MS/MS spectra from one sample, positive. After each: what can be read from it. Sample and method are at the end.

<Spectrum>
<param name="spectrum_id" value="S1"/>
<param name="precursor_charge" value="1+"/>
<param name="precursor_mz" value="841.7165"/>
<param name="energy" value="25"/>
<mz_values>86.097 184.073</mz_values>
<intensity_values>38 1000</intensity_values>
<assignment>"" "C5H15NO4P+"</assignment>
</Spectrum>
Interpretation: [M+H]+ of SM 44:2;O2, C49H97N2O6P. Confidence 0.97. Observed at 13.7 min.

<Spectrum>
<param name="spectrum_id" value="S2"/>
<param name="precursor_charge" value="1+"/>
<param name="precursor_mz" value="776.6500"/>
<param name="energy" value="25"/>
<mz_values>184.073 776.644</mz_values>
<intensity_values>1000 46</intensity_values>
<assignment>"C5H15NO4P+" "C44H91NO7P+ precursor"</assignment>
</Spectrum>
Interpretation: ether phosphatidylcholine; PC O-36:0; C44H90NO7P; [M+H]+. Observed at 13.7 min.

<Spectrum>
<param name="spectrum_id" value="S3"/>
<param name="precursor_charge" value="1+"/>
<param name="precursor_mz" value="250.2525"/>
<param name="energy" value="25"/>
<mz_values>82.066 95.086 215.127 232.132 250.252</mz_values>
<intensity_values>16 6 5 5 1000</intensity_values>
<assignment>"C5H8N+" "C7H11+" "" "" "C17H32N+ precursor"</assignment>
</Spectrum>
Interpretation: The ion is C17H32N+. Possibly formed in the source. Confidence 0.97. Observed at 13.7 min.

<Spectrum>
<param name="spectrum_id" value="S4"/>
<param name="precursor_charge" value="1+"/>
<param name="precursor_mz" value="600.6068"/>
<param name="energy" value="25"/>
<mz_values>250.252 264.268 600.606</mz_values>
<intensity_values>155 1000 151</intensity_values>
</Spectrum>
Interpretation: No annotation. Observed at 13.7 min.

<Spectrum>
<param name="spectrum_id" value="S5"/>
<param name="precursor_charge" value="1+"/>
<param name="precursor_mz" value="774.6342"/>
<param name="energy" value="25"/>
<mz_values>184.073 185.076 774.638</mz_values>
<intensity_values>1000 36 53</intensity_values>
<assignment>"C5H15NO4P+" "" "C44H89NO7P+ precursor"</assignment>
</Spectrum>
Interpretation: [M+H]+ of PC O-36:1, C44H88NO7P (rule-based lipid annotation). Observed at 13.7 min.

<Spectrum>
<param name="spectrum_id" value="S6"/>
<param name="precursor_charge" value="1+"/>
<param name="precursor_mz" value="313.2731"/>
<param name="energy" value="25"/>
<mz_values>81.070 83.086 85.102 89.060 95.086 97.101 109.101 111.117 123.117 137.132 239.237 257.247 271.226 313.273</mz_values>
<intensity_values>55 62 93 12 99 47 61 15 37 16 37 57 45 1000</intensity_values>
<assignment>"C6H9+" "C6H11+" "C6H13+" "" "C7H11+" "C7H13+" "C8H13+" "C8H15+" "C9H15+" "C10H17+" "C16H31O+ (loss of C3H6O2)" "C16H33O2+ (loss of C3H4O)" "" "C19H37O3+ precursor"</assignment>
</Spectrum>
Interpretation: The ion is C19H37O3+. Possibly formed in the source. Confidence 1.00. Observed at 13.7 min.

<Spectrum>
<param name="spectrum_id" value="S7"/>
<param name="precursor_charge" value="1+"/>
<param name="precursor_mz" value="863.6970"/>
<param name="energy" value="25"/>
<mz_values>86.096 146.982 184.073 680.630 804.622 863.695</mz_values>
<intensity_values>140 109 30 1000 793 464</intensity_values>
<assignment>"C5H12N+" "C2H5NaO4P+" "" "C44H83NNaO2+" "" "C49H97N2NaO6P+ precursor"</assignment>
</Spectrum>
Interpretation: Likely formula C49H97N2O6P ([M+Na]+, ion C49H97N2NaO6P+). Confidence 0.98. Observed at 13.7 min.

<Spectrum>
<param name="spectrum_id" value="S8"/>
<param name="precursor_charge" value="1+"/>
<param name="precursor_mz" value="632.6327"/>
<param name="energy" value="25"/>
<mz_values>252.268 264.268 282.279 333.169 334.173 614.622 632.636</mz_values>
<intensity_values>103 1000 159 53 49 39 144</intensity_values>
<assignment>"C17H34N+" "C18H34N+" "C18H36NO+" "" "" "" "C42H82NO2+ precursor"</assignment>
</Spectrum>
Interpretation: The ion is C42H82NO2+. Likely class: Sphingolipids. Confidence 1.00. Observed at 13.7 min.

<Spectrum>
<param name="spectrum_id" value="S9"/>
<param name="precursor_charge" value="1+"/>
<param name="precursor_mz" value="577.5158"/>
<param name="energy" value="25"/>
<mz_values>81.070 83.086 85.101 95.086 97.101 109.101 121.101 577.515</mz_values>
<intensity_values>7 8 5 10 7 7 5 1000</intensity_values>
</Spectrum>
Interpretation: No annotation. Observed at 13.7 min.

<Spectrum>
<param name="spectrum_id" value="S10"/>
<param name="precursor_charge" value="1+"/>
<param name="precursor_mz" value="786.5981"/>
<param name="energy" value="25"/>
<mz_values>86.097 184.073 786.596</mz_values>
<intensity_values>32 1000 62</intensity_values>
<assignment>"" "C5H15NO4P+" "C44H85NO8P+ precursor"</assignment>
</Spectrum>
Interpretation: The ion is C44H85NO8P+. Confidence 1.00. Observed at 13.7 min.

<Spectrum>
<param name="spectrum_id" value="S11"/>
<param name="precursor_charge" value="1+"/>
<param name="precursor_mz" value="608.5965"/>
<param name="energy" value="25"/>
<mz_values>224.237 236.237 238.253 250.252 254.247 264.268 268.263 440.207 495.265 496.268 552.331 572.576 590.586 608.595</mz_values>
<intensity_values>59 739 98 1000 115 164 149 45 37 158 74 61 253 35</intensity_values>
<assignment>"C15H30N+" "C16H30N+" "C16H32N+" "C17H32N+" "C16H32NO+" "C18H34N+" "" "" "" "" "" "C39H74NO+ (loss of 2 H2O)" "C39H76NO2+ (loss of H2O)" "C39H78NO3+ precursor"</assignment>
</Spectrum>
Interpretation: Likely formula C39H77NO3 ([M+H]+, ion C39H78NO3+). Confidence 0.98. Observed at 13.7 min.

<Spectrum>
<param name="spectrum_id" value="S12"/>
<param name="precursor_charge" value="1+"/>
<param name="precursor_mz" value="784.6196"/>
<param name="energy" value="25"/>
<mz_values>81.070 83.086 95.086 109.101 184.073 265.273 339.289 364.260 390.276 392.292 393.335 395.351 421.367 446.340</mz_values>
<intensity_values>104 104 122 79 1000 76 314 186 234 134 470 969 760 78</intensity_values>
<assignment>"C6H9+" "C6H11+" "C7H11+" "C8H13+" "C5H15NO4P+" "" "C21H39O3+" "C18H39NO4P+" "C20H41NO4P+" "C20H43NO4P+" "" "C25H47O3+" "C27H49O3+" "C24H49NO4P+"</assignment>
</Spectrum>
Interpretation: The ion is C45H87NO7P+. Confidence 1.00. Observed at 13.7 min.

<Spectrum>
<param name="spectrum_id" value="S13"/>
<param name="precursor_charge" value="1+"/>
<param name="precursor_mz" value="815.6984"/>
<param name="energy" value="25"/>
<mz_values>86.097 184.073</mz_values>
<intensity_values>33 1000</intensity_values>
<assignment>"" "C5H15NO4P+"</assignment>
</Spectrum>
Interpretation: [M+H]+ of SM 42:1;O2, C47H95N2O6P. Confidence 0.91. Observed at 13.7 min.

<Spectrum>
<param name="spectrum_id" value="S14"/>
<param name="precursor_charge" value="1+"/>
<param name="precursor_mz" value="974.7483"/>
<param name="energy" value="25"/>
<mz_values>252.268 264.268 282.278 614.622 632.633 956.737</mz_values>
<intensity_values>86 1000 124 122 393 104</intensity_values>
<assignment>"C17H34N+" "C18H34N+" "C18H36NO+" "C42H80NO+" "C42H82NO2+" ""</assignment>
</Spectrum>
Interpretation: [M+H]+ of Hex2Cer 18:1;O2/24:0, C54H103NO13; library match, given at the level the spectrum supports. Observed at 13.7 min.

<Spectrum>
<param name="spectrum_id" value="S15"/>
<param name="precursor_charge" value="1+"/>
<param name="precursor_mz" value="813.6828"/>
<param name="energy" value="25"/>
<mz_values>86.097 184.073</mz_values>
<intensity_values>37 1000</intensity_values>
<assignment>"" "C5H15NO4P+"</assignment>
</Spectrum>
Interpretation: sphingomyelin; SM 42:2;O2; C47H93N2O6P; [M+H]+. Observed at 13.7 min.

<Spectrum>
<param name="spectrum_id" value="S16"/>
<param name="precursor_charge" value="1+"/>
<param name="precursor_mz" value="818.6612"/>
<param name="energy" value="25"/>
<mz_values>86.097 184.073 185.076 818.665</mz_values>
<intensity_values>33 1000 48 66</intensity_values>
<assignment>"" "C5H15NO4P+" "" "C46H93NO8P+ precursor"</assignment>
</Spectrum>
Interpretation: Level 3: PC 38:0 | C46H92NO8P | [M+H]+. Observed at 13.7 min.

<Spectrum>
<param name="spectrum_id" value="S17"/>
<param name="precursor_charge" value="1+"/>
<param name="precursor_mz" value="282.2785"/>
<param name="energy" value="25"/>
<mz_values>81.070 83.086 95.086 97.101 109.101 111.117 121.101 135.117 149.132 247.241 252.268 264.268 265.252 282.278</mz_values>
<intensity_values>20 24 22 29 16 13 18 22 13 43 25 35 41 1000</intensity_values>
<assignment>"C6H9+" "C6H11+" "C7H11+" "C7H13+" "C8H13+" "C8H15+" "C9H13+" "C10H15+" "C11H17+" "C18H31+ (loss of H2O + NH3)" "C17H34N+ (loss of CH2O)" "C18H34N+ (loss of H2O)" "C18H33O+ (loss of NH3)" "C18H36NO+ precursor"</assignment>
</Spectrum>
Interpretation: The ion is C18H36NO+. Possibly formed in the source. Confidence 1.00. Observed at 13.7 min.

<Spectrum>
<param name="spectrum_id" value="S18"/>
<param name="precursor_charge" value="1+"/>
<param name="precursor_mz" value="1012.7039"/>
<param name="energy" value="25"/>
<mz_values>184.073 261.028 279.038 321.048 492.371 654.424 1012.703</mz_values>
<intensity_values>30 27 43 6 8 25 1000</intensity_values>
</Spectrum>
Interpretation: No annotation. Observed at 13.7 min.

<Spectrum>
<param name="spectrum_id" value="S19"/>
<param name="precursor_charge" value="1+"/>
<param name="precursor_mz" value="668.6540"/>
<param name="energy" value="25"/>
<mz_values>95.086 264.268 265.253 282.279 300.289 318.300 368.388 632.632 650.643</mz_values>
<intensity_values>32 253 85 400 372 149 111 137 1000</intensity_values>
<assignment>"" "C18H34N+" "C18H33O+" "C18H36NO+" "C18H38NO2+" "C18H40NO3+" "C24H50NO+" "" "C42H84NO3+ (loss of H2O)"</assignment>
</Spectrum>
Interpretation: Likely formula C42H85NO4 ([M+H]+, ion C42H86NO4+). Confidence 1.00. Observed at 13.7 min.

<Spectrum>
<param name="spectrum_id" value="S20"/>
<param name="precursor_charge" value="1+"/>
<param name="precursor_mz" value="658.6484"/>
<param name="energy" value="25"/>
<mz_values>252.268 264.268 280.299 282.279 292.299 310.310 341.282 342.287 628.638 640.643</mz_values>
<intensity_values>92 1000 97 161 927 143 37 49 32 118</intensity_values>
<assignment>"C17H34N+" "C18H34N+" "" "C18H36NO+" "C20H38N+" "C20H40NO+" "" "" "" ""</assignment>
</Spectrum>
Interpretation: Lipid: Cer 44:2;O2 (C44H85NO3, [M+H-H2O]+). Observed at 13.7 min.

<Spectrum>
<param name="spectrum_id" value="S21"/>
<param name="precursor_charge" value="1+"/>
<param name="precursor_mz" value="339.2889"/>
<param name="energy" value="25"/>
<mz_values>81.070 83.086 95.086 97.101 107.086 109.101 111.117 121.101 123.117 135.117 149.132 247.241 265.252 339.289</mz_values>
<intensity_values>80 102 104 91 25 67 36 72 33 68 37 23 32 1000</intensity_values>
<assignment>"C6H9+" "C6H11+" "C7H11+" "C7H13+" "C8H11+" "C8H13+" "C8H15+" "C9H13+" "C9H15+" "C10H15+" "C11H17+" "C18H31+ (loss of C3H8O3)" "" "C21H39O3+ precursor"</assignment>
</Spectrum>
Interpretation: The ion is C21H39O3+. Possibly formed in the source. Confidence 1.00. Observed at 13.7 min.

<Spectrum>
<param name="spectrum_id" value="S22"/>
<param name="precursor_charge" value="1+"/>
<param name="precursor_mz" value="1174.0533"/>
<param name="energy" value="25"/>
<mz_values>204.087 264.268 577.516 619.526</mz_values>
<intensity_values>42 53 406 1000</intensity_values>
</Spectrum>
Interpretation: Not annotated. Observed at 13.7 min.

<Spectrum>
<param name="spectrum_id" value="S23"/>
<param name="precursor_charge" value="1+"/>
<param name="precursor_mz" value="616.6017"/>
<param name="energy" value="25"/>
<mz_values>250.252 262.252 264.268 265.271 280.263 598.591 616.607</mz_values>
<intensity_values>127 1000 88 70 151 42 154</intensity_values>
<assignment>"C17H32N+" "C18H32N+" "C18H34N+" "" "C18H34NO+" "C41H76NO+ (loss of H2O)" "C41H78NO2+ precursor"</assignment>
</Spectrum>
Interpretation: The ion is C41H78NO2+. Confidence 0.99. Observed at 13.7 min.

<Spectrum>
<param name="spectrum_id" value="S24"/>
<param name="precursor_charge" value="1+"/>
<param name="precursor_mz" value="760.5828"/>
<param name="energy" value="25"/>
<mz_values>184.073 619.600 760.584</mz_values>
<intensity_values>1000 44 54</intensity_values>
<assignment>"C5H15NO4P+" "" "C42H83NO8P+ precursor"</assignment>
</Spectrum>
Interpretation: Likely formula C42H82NO8P ([M+H]+, ion C42H83NO8P+). Likely class: Glycerophospholipids. Confidence 0.94. Observed at 13.8 min.

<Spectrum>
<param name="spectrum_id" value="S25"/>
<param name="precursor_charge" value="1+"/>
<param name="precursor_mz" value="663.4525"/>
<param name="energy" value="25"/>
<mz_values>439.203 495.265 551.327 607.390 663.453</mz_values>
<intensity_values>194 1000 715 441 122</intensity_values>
<assignment>"C26H32O4P+" "C30H40O4P+" "C34H48O4P+" "C38H56O4P+ (loss of C4H8)" "C42H64O4P+ precursor"</assignment>
</Spectrum>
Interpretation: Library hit: Tris(2,4-di-tert-butylphenyl)phosphate; C42H63O4P; [M+H]+; CC(C)(C)c1ccc(OP(=O)(Oc2ccc(C(C)(C)C)cc2C(C)(C)C)Oc2ccc(C(C)(C)C)cc2C(C)(C)C)c(C(C)(C)C)c1. Observed at 13.8 min.

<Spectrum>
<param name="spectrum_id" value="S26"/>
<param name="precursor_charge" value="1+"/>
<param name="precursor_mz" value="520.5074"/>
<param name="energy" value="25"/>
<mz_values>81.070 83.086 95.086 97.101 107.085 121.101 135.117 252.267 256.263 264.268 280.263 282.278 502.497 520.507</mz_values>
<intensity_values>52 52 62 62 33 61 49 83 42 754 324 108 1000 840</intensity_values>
<assignment>"C6H9+" "C6H11+" "C7H11+" "C7H13+" "" "C9H13+" "C10H15+" "" "" "C18H34N+" "" "" "C34H64NO+ (loss of H2O)" "C34H66NO2+ precursor"</assignment>
</Spectrum>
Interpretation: Lipid: Cer 18:1;O2/16:0 (C34H67NO3, [M+H-H2O]+). Observed at 13.8 min.

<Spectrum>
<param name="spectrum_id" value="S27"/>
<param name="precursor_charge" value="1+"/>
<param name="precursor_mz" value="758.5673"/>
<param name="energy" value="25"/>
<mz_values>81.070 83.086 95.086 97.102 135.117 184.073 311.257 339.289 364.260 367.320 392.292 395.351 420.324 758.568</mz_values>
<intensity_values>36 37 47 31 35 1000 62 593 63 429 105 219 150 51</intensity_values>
<assignment>"" "" "C7H11+" "" "" "C5H15NO4P+" "C19H35O3+" "C21H39O3+" "C18H39NO4P+" "C23H43O3+" "C20H43NO4P+" "C25H47O3+" "C22H47NO4P+" "C42H81NO8P+ precursor"</assignment>
</Spectrum>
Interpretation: Tentative composition C42H81NO8P+. Observed at 13.8 min.

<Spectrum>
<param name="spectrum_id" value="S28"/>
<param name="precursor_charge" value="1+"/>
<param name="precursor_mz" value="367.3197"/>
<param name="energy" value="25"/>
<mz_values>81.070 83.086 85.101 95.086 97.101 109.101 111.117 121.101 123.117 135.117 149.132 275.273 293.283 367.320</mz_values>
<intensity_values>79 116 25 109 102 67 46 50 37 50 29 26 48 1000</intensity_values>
<assignment>"C6H9+" "C6H11+" "C6H13+" "C7H11+" "C7H13+" "C8H13+" "C8H15+" "C9H13+" "C9H15+" "C10H15+" "C11H17+" "C20H35+ (loss of C3H8O3)" "" "C23H43O3+ precursor"</assignment>
</Spectrum>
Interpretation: The ion is C23H43O3+. Likely class: Glycerolipids. Confidence 1.00. Observed at 13.8 min.

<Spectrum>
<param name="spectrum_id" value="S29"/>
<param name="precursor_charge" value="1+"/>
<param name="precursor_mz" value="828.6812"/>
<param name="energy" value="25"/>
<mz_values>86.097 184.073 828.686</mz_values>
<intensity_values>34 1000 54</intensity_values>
<assignment>"" "C5H15NO4P+" "C48H95NO7P+ precursor"</assignment>
</Spectrum>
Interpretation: Level 3: PC O-40:2 | C48H94NO7P | [M+H]+. Observed at 13.8 min.

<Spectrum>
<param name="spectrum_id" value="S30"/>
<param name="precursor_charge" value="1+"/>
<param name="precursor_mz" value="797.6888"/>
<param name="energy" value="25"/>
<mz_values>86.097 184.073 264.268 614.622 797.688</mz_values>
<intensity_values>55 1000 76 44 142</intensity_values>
<assignment>"C5H12N+" "C5H15NO4P+" "C18H34N+" "C42H80NO+" "C47H94N2O5P+ precursor"</assignment>
</Spectrum>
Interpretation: The ion is C47H94N2O5P+. Another ion of the same compound would help confirm this. Confidence 0.94. Observed at 13.8 min.

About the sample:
Source: Homo sapiens
Acquired on: ABI Sciex 6600 TripleTOF
Run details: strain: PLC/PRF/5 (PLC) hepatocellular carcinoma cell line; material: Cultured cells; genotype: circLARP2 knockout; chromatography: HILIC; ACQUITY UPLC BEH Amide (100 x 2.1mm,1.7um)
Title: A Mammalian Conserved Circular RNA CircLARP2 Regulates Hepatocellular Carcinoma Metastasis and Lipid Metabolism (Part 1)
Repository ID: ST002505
